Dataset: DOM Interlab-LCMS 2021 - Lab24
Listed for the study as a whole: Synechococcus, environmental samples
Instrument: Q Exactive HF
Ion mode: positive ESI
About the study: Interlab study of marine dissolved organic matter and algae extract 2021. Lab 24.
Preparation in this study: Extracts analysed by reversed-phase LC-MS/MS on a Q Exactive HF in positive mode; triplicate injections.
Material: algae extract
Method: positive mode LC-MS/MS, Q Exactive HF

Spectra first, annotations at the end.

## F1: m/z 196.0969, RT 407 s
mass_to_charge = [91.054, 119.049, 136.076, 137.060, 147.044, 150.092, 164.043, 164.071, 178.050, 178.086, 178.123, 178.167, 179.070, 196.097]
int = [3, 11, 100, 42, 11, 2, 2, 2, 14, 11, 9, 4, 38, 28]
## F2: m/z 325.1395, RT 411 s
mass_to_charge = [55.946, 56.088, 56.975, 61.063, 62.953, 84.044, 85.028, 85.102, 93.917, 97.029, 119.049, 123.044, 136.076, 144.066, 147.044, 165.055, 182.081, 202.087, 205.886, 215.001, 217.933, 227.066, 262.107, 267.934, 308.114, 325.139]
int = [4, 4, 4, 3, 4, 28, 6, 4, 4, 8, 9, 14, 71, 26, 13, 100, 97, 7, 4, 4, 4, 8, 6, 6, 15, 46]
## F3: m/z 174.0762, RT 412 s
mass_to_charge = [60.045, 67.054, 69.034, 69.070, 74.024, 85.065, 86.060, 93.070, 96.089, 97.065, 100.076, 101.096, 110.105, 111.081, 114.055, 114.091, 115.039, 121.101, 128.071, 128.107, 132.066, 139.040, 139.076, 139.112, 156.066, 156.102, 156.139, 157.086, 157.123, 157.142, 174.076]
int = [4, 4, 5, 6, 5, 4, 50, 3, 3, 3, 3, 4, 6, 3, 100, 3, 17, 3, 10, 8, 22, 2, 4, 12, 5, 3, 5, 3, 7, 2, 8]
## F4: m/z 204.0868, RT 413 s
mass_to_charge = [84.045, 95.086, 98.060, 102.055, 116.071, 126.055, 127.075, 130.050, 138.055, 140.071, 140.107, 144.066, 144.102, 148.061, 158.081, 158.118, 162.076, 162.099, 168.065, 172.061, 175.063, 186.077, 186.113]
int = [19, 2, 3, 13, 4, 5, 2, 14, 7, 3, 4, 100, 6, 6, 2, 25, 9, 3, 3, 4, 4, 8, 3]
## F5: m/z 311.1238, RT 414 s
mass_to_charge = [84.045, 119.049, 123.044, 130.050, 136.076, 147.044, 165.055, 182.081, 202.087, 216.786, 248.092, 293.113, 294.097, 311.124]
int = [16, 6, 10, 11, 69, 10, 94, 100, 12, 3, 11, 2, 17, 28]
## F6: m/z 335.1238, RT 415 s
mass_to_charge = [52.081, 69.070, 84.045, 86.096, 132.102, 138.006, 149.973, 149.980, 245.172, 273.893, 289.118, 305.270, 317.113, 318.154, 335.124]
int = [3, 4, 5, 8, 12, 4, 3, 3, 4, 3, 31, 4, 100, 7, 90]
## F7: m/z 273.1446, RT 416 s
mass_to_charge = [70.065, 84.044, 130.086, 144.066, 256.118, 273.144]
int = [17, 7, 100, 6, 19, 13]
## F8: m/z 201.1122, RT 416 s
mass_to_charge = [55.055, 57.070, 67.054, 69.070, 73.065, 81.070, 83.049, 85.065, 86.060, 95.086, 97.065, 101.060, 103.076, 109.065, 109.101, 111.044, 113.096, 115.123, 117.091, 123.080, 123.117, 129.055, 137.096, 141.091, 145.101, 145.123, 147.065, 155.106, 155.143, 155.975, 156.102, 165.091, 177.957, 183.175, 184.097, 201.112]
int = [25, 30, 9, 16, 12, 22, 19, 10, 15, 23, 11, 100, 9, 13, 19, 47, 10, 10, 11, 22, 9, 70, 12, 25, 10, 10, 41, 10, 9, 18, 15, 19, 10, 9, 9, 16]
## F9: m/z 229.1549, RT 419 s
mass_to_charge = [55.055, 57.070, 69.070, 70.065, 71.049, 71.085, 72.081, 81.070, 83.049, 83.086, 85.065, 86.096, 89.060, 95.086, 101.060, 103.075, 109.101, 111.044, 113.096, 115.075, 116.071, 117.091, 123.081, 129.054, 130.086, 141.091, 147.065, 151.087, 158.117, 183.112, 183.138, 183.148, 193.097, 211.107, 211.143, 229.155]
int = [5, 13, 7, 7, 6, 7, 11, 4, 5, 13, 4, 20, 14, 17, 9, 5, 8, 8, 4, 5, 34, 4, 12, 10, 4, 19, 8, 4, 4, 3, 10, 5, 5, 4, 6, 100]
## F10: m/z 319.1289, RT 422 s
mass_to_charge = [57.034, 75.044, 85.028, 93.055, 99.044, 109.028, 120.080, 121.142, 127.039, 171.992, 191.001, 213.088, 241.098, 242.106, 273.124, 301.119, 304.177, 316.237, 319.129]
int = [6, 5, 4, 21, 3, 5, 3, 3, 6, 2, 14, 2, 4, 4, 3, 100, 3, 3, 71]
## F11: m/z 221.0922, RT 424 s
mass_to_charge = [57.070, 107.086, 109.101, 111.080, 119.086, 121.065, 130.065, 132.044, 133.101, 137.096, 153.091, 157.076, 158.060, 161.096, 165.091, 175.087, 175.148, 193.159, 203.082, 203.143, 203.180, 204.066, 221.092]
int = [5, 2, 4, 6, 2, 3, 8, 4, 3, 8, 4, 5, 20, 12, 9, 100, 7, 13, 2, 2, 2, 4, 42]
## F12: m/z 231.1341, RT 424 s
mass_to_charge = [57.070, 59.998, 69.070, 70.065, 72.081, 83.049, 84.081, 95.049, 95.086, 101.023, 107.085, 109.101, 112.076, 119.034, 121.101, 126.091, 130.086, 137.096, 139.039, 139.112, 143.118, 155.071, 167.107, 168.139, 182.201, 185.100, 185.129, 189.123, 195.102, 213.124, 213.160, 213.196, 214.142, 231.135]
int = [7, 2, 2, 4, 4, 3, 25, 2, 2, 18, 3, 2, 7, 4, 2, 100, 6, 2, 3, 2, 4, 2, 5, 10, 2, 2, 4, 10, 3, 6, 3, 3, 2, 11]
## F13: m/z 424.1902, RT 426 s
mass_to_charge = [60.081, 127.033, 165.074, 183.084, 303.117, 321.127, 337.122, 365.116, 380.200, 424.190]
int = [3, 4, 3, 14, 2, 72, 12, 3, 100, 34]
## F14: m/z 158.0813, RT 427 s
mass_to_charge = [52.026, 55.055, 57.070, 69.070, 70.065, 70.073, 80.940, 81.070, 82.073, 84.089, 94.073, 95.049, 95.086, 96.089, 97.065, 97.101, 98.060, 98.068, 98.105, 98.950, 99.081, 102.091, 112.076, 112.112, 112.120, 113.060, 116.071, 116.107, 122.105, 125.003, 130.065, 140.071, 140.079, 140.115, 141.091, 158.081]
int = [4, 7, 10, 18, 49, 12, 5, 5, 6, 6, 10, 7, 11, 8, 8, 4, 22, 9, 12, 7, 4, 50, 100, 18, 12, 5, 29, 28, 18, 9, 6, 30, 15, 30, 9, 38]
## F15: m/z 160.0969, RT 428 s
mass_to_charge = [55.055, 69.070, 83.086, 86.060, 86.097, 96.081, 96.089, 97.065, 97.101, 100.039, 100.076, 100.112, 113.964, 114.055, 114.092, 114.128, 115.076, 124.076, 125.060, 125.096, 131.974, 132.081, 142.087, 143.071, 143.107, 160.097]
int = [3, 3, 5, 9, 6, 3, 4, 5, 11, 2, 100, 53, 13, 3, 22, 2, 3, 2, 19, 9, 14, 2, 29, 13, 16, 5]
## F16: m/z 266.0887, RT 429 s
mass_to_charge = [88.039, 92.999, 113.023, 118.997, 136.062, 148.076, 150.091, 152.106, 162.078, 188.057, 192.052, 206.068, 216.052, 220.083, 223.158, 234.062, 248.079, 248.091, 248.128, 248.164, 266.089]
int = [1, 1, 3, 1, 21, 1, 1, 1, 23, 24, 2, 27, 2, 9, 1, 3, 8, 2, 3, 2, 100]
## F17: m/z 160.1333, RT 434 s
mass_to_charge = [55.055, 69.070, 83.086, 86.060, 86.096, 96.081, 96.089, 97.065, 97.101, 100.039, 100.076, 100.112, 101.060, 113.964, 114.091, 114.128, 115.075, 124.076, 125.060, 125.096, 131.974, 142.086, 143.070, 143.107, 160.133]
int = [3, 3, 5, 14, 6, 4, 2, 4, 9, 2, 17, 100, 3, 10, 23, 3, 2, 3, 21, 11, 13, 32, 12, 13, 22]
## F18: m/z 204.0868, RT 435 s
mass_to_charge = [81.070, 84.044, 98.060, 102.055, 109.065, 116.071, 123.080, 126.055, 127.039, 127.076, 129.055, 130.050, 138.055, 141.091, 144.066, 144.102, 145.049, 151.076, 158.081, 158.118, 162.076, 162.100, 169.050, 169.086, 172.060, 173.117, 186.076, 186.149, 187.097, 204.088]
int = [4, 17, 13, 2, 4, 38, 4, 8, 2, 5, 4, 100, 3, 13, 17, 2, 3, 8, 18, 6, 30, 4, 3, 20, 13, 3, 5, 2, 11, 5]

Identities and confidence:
F1 (196.0969): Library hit: Tyrosine methyl ester; C10H13NO3; [M+H]+; COC(=O)C(N)Cc1ccc(O)cc1. Belongs to Carboxylic acids and derivatives.
Annotated peaks: 91.054: C7H7+ benzyl/tropylium; 119.049: C8H7O+ (loss of C2H7NO2); 136.076: C8H10NO+ tyrosine immonium; 137.060: C8H9O2+ (loss of C2H5NO); 147.044: C9H7O2+ (loss of CH7NO); 179.070: C10H11O3+ (loss of NH3); 196.097: C10H14NO3+ precursor
F2 (325.1395): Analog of Glutamyltyrosine (NC(CCC(O)=NC(Cc1ccc(O)cc1)C(=O)O)C(=O)O); mass difference +14.0157, +CH2. Likely C15H20N2O6, observed as [M+H]+. Most simply one more CH2 (methylated form or homolog), position undetermined. The formula is firmer than the structure.
Annotated peaks: 84.044: C4H6NO+; 119.049: C8H7O+; 123.044: C7H7O2+; 136.076: C8H10NO+ (loss of C7H11NO5); 144.066: C6H10NO3+ (loss of C9H11NO3); 147.044: C9H7O2+ (loss of C6H14N2O4); 165.055: C9H9O3+ (loss of C6H12N2O3); 182.081: C9H12NO3+ (loss of C6H9NO3); 202.087: C12H12NO2+ (loss of C3H9NO4); 262.107: C14H16NO4+ (loss of CH5NO2); 308.114: C15H18NO6+ (loss of NH3); 325.139: C15H21N2O6+ precursor
F3 (174.0762): C7H12NO4+; most likely C7H11NO4 as [M+H]+. No structure assigned.
Annotated peaks: 60.045: C2H6NO+ (loss of C5H6O3); 69.034: C4H5O+ (loss of C3H7NO3); 69.070: C5H9+ (loss of C2H3NO4); 74.024: C2H4NO2+ (loss of C5H8O2); 85.065: C5H9O+ (loss of C2H3NO3); 86.060: C4H8NO+ (loss of C3H4O3); 114.055: C5H8NO2+ (loss of C2H4O2); 115.039: C5H7O3+ (loss of C2H5NO); 128.071: C6H10NO2+ (loss of CH2O2); 132.066: C5H10NO3+ (loss of C2H2O); 156.066: C7H10NO3+ (loss of H2O); 174.076: C7H12NO4+ precursor
F4 (204.0868): Composition C8H14NO5+; not identified further.
Annotated peaks: 84.045: C4H6NO+ (loss of C4H8O4); 102.055: C4H8NO2+ (loss of C4H6O3); 126.055: C6H8NO2+ (loss of C2H6O3); 130.050: C5H8NO3+ (loss of C3H6O2); 138.055: C7H8NO2+ (loss of CH6O3); 144.066: C6H10NO3+ (loss of C2H4O2); 148.061: C5H10NO4+ (loss of C3H4O); 162.076: C6H12NO4+ (loss of C2H2O); 186.077: C8H12NO4+ (loss of H2O)
F5 (311.1238): Level 2: Glutamyltyrosine | C14H18N2O6 | [M+H]+ | NC(CCC(O)=NC(Cc1ccc(O)cc1)C(=O)O)C(=O)O. Compound class: Organic acids and derivatives > Carboxylic acids and derivatives.
Annotated peaks: 84.045: C4H6NO+; 119.049: C8H7O+ (loss of C6H12N2O5); 123.044: C7H7O2+ (loss of C7H12N2O4); 130.050: C5H8NO3+ (loss of C9H11NO3); 136.076: C8H10NO+ tyrosine immonium; 147.044: C9H7O2+ (loss of C5H12N2O4); 165.055: C9H9O3+ (*C(Cc1ccc(O)cc1)C(=O)O); 182.081: C9H12NO3+ (loss of C5H7NO3); 202.087: C12H12NO2+ (loss of C2H7NO4); 248.092: C13H14NO4+ (loss of CH5NO2); 294.097: C14H16NO6+ (loss of NH3); 311.124: C14H19N2O6+ precursor
F6 (335.1238): Best ion formula, uncertain: C16H19N2O6+. Another ion of the same compound would help confirm this.
Annotated peaks: 84.045: C4H6NO+; 86.096: C5H12N+; 132.102: C6H14NO2+; 289.118: C15H17N2O4+ (loss of CH2O2); 317.113: C16H17N2O5+ (loss of H2O); 335.124: C16H19N2O6+ precursor
F7 (273.1446): C12H21N2O5+; most likely C12H20N2O5 as [M+H]+. No structure assigned. Class: Carboxylic acids and derivatives.
Annotated peaks: 70.065: C4H8N+; 84.044: C4H6NO+ (loss of C8H15NO4); 130.086: C6H12NO2+ (loss of C6H9NO3); 144.066: C6H10NO3+ (loss of C6H11NO2); 256.118: C12H18NO5+ (loss of NH3); 273.144: C12H21N2O5+ precursor
Chance of each structure for C12H20N2O5 [M+H]+: COC(=O)C(N)CCC(=O)N1CCCC1C(=O)OC (in silico): 0.17; other: 0.83
F8 (201.1122): Unknown.
F9 (229.1549): C11H21N2O3+; most likely C11H20N2O3 as [M+H]+. No structure assigned. Class: Carboxylic acids and derivatives.
Annotated peaks: 55.055: C4H7+ (loss of C7H14N2O3); 57.070: C4H9+ (loss of C7H12N2O3); 69.070: C5H9+ (loss of C6H12N2O3); 70.065: C4H8N+ (loss of C7H13NO3); 71.049: C4H7O+ (loss of C7H14N2O2); 71.085: C5H11+ (loss of C6H10N2O3); 72.081: C4H10N+ (loss of C7H11NO3); 81.070: C6H9+ (loss of C5H12N2O3); 83.049: C5H7O+ (loss of C6H14N2O2); 83.086: C6H11+ (loss of C5H10N2O3); 85.065: C5H9O+ (loss of C6H12N2O2); 86.096: C5H12N+ (loss of C6H9NO3); 95.086: C7H11+ (loss of C4H10N2O3); 101.060: C5H9O2+ (loss of C6H12N2O); 103.075: C5H11O2+ (loss of C6H10N2O); 109.101: C8H13+ (loss of C3H8N2O3); 111.044: C6H7O2+ (loss of C5H14N2O); 113.096: C7H13O+ (loss of C4H8N2O2); 115.075: C6H11O2+ (loss of C5H10N2O); 116.071: C5H10NO2+ (loss of C6H11NO); 117.091: C6H13O2+ (loss of C5H8N2O); 123.081: C8H11O+ (loss of C3H10N2O2); 129.054: C6H9O3+ (loss of C5H12N2); 130.086: C6H12NO2+ (loss of C5H9NO); 141.091: C8H13O2+ (loss of C3H8N2O); 151.087: C8H11N2O+ (loss of C3H10O2); 158.117: C8H16NO2+ (loss of C3H5NO); 183.112: C9H15N2O2+ (loss of C2H6O); 211.143: C11H19N2O2+ (loss of H2O); 229.155: C11H21N2O3+ precursor
F10 (319.1289): Composition C16H19N2O5+; not identified further.
Annotated peaks: 57.034: C3H5O+; 75.044: C3H7O2+; 93.055: C3H9O3+; 109.028: C6H5O2+; 127.039: C6H7O3+ (loss of C10H12N2O2); 241.098: C14H13N2O2+ (loss of C2H6O3); 301.119: C16H17N2O4+ (loss of H2O); 319.129: C16H19N2O5+ precursor
F11 (221.0922): C11H13N2O3+; most likely C11H12N2O3 as [M+H]+. No structure assigned.
Annotated peaks: 57.070: C4H9+ (loss of C7H4N2O3); 111.080: C7H11O+ (loss of C4H2N2O2); 130.065: C9H8N+ (loss of C2H5NO3); 132.044: C8H6NO+ (loss of C3H7NO2); 137.096: C9H13O+ (loss of C2N2O2); 153.091: C9H13O2+ (loss of C2N2O); 157.076: C10H9N2+ (loss of CH2O2 + H2O); 158.060: C10H8NO+ (loss of CH5NO2); 165.091: C10H13O2+ (loss of CN2O); 175.087: C10H11N2O+ (loss of CH2O2); 204.066: C11H10NO3+ (loss of NH3); 221.092: C11H13N2O3+ precursor
Chance of each structure for C11H12N2O3 [M+H]+: Oxindolylalanine, NC(CC1C(=O)Nc2ccccc21)C(=O)O: 0.47; other: 0.53
F12 (231.1341): C10H19N2O4+; most likely C10H18N2O4 as [M+H]+. No structure assigned. Class: Carboxylic acids and derivatives.
Annotated peaks: 57.070: C4H9+ (loss of C6H10N2O4); 72.081: C4H10N+ (loss of C6H9NO4); 84.081: C5H10N+ (loss of C5H9NO4); 101.023: C4H5O3+ (loss of C6H14N2O); 112.076: C6H10NO+ (loss of C4H9NO3); 119.034: C4H7O4+ (loss of C6H12N2); 126.091: C7H12NO+ (loss of C3H7NO3); 130.086: C6H12NO2+ (loss of C4H7NO2); 189.123: C8H17N2O3+ (loss of C2H2O); 213.124: C10H17N2O3+ (loss of H2O); 231.135: C10H19N2O4+ precursor
Chance of each structure for C10H18N2O4 [M+H]+: N,N'-Diacetyl-lysine, CC(=O)NCCCCC(NC(C)=O)C(=O)O: 0.50; other: 0.50
F13 (424.1902): Composition C20H30N3O5S+; not identified further. Class: Lactams.
Annotated peaks: 183.084: C10H15OS+; 321.127: C16H21N2O3S+ (loss of C4H9NO2); 337.122: C16H21N2O4S+ (loss of C4H9NO); 380.200: C19H30N3O3S+ (loss of CO2); 424.190: C20H30N3O5S+ precursor
F14 (158.0813): C7H12NO3+; most likely C7H11NO3 as [M+H]+. No structure assigned.
Annotated peaks: 55.055: C4H7+ (loss of C3H5NO3); 57.070: C4H9+ (loss of C3H3NO3); 69.070: C5H9+ (loss of C2H3NO3); 70.065: C4H8N+ (loss of C3H4O3); 81.070: C6H9+ (loss of CH3NO3); 95.049: C6H7O+ (loss of CH5NO2); 97.065: C6H9O+ (loss of CH3NO2); 98.060: C5H8NO+ (loss of C2H4O2); 99.081: C6H11O+ (loss of CHNO2); 102.091: C5H12NO+ (loss of C2O2); 112.076: C6H10NO+ (loss of CH2O2); 113.060: C6H9O2+ (loss of CH3NO); 116.071: C5H10NO2+ (loss of C2H2O); 140.071: C7H10NO2+ (loss of H2O); 158.081: C7H12NO3+ precursor
Chance of each structure for C7H11NO3 [M+H]+: N-acetylproline, CC(=O)N1CCCC1C(=O)O: 0.20; other: 0.80
F15 (160.0969): C7H14NO3+; most likely C7H13NO3 as [M+H]+. No structure assigned.
Annotated peaks: 83.086: C6H11+ (loss of CH3NO3); 86.060: C4H8NO+ (loss of C3H6O2); 86.097: C5H12N+ (loss of C2H2O3); 97.065: C6H9O+ (loss of CH5NO2); 100.076: C5H10NO+ (loss of C2H4O2); 114.092: C6H12NO+ (loss of CH2O2); 125.060: C7H9O2+ (loss of H2O + NH3); 142.087: C7H12NO2+ (loss of H2O); 143.071: C7H11O3+ (loss of NH3); 160.097: C7H14NO3+ precursor
F16 (266.0887): C10H12N5O4+; most likely C10H11N5O4 as [M+H]+. No structure assigned. Class: Carboxylic acids and derivatives.
Annotated peaks: 113.023: C5H5O3+ (loss of C5H7N5O); 136.062: C5H6N5+ (loss of C5H6O4); 162.078: C7H8N5+ (loss of C3H4O4); 188.057: C8H6N5O+ (loss of C2H6O3); 192.052: C7H6N5O2+ (loss of C3H6O2); 206.068: C8H8N5O2+ (loss of C2H4O2); 216.052: C9H6N5O2+ (loss of CH6O2); 220.083: C9H10N5O2+ (loss of CH2O2); 234.062: C9H8N5O3+ (loss of CH4O); 248.079: C10H10N5O3+ (loss of H2O); 266.089: C10H12N5O4+ precursor
F17 (160.1333): Composition C8H18NO2+; not identified further.
Annotated peaks: 83.086: C6H11+ (loss of C2H7NO2); 86.060: C4H8NO+ (loss of C4H10O); 86.096: C5H12N+ (loss of C3H6O2); 96.081: C6H10N+ (loss of C2H8O2); 97.101: C7H13+ (loss of CH5NO2); 100.076: C5H10NO+ (loss of C3H8O); 100.112: C6H14N+ (loss of C2H4O2); 114.091: C6H12NO+ (loss of C2H6O); 125.096: C8H13O+ (loss of H2O + NH3); 143.107: C8H15O2+ (loss of NH3); 160.133: C8H18NO2+ precursor
F18 (204.0868): C8H14NO5+; most likely C8H13NO5 as [M+H]+. No structure assigned. Class: Carboxylic acids and derivatives.
Annotated peaks: 84.044: C4H6NO+ (loss of C4H8O4); 98.060: C5H8NO+ (loss of C3H6O4); 116.071: C5H10NO2+ (loss of C3H4O3); 126.055: C6H8NO2+ (loss of C2H6O3); 127.076: C7H11O2+ (loss of CH3NO3); 130.050: C5H8NO3+ (loss of C3H6O2); 144.066: C6H10NO3+ (loss of C2H4O2); 158.081: C7H12NO3+ (loss of CH2O2); 162.076: C6H12NO4+ (loss of C2H2O); 172.060: C7H10NO4+ (loss of CH4O); 186.076: C8H12NO4+ (loss of H2O); 204.088: C8H14NO5+ precursor
